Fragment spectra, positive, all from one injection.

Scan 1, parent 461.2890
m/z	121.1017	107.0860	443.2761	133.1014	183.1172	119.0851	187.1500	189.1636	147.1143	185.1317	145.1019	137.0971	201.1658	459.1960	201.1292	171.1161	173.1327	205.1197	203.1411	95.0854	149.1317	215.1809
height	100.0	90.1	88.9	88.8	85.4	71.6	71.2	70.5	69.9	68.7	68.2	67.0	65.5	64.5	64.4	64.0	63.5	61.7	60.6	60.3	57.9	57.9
Ion formula C27H41O6+; adduct and structure open. (p = 0.95). Elutes at 271 s.

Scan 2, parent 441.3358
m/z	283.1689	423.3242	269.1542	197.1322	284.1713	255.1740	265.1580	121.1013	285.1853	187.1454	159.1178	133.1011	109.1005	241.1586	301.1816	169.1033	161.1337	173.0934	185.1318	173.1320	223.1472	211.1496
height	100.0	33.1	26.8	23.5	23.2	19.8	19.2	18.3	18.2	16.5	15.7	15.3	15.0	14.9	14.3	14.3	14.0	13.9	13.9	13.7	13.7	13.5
Main product ions: 423.3242 C29H43O2+, 283.1689 C19H23O2+. Ion formula C29H45O3+; adduct and structure open. (p = 0.99). Elutes at 283 s.

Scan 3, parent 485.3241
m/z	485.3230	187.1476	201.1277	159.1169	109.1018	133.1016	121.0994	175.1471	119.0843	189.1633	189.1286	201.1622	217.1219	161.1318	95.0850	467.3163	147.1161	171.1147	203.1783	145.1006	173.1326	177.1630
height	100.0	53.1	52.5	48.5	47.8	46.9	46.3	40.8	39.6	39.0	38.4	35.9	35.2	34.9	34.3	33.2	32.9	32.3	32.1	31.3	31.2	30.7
Peaks explained: 201.1277 C14H17O+, 187.1476 C14H19+, 159.1169 C12H15+. Tentative composition C30H45O5+. (p = 0.88). Elutes at 301 s.

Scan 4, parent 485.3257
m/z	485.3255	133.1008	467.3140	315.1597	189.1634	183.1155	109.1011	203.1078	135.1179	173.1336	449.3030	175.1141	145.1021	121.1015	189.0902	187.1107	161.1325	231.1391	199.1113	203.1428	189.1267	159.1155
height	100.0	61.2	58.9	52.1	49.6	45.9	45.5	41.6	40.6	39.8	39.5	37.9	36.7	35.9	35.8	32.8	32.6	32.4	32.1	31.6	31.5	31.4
Fragments: 467.3140 C30H43O4+, 449.3030 C30H41O3+, 315.1597 C19H23O4+, 189.1634 C14H21+, 189.0902 C12H13O2+, 109.1011 C8H13+. Ion formula C30H45O5+; adduct and structure open. (p = 0.99). Elutes at 303 s.

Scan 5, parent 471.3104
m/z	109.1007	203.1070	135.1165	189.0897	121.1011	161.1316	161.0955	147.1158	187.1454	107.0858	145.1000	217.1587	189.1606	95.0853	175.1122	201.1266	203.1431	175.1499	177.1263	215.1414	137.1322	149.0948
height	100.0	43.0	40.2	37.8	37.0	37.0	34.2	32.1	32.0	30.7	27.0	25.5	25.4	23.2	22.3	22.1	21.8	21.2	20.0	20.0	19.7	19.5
Ion formula C29H43O5+; adduct and structure open. (p = 0.99). Elutes at 303 s.
Structure candidates for C29H42O5 [M+H]+, most likely first: Camphoratin G, C=C(CCC(C)C1CCC2C3=C(C(=O)CC21C)C1(C)CCC(=O)C(C)C1CC3O)C(C)C(=O)O: 0.14; something else: 0.86

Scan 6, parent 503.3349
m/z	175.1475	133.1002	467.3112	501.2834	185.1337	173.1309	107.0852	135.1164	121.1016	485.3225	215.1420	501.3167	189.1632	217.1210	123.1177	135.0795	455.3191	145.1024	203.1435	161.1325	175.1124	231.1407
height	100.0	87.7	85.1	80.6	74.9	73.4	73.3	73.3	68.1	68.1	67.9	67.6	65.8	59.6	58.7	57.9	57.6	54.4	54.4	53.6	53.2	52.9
Ion formula C30H47O6+; adduct and structure open. (p = 0.96). Elutes at 303 s.

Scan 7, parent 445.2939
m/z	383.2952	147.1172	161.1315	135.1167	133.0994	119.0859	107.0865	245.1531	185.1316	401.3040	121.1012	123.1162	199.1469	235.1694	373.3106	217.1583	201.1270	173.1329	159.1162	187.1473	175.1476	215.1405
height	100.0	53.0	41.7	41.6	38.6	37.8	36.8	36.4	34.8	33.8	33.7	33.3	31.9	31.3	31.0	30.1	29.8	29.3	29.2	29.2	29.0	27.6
Ion formula C27H41O5+; adduct and structure open. (p = 0.98). Elutes at 308 s.

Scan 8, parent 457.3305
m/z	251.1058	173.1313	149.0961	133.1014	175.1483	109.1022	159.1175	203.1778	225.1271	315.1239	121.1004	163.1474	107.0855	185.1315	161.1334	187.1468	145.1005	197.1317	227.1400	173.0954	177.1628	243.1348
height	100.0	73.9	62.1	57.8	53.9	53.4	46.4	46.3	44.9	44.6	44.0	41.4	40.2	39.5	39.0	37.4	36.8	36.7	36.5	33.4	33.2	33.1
Ion formula C29H45O4+; adduct and structure open. (p = 0.97). Elutes at 315 s.

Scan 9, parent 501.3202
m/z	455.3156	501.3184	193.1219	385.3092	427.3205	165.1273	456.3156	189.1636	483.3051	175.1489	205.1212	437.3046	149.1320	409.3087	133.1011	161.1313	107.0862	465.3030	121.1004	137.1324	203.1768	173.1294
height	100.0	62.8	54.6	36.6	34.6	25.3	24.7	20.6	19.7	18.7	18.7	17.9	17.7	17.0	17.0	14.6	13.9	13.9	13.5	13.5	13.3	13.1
Ion formula C30H45O6+; adduct and structure open. (p = 1.00). Elutes at 326 s.

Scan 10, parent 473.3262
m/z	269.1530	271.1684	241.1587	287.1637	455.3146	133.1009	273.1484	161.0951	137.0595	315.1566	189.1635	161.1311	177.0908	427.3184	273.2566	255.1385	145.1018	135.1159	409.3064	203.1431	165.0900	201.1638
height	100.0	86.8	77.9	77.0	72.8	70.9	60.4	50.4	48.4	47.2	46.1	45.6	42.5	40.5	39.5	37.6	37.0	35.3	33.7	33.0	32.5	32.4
Ion formula C29H45O5+; adduct and structure open. (p = 0.99). Elutes at 327 s.

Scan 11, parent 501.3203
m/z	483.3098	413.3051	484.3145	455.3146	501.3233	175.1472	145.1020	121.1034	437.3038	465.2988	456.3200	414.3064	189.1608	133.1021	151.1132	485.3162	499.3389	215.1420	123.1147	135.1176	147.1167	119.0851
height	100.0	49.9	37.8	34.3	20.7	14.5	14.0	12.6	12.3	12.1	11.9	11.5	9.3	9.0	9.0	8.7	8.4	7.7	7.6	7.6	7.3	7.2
Ion formula C30H45O6+; adduct and structure open. (p = 0.97). Elutes at 331 s.
Structure candidates for C30H44O6 [M+H]+, most likely first: 3,19-Dihydroxy-6,23-dioxo-12-ursen-28-oic acid, CC1CCC2(C(=O)O)CCC3(C)C(=CCC4C5(C)CCC(O)C(C)(C=O)C5C(=O)CC43C)C2C1(C)O: 0.20; something else: 0.80

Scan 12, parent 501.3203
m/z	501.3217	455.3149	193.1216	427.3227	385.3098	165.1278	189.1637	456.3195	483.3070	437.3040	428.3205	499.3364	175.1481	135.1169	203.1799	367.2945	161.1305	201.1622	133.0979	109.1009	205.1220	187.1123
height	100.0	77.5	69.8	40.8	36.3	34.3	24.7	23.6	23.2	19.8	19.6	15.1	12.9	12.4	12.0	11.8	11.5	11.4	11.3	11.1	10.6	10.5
C30H45O6+; most likely C30H44O6 as [M+H]+. No structure assigned. (p = 0.92). Elutes at 340 s.

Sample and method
Source: Atta texana
Mass spectrometer: maXis
Study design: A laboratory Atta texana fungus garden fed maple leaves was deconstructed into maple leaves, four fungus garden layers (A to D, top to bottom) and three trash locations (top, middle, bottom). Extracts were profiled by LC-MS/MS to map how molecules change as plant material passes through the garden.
Extract: dichloromethane-methanol (2:1)
Material: fungus garden
Setting: fungus garden layer D
Method: C18 reversed phase LC, maXis Q-TOF, ESI positive
Project: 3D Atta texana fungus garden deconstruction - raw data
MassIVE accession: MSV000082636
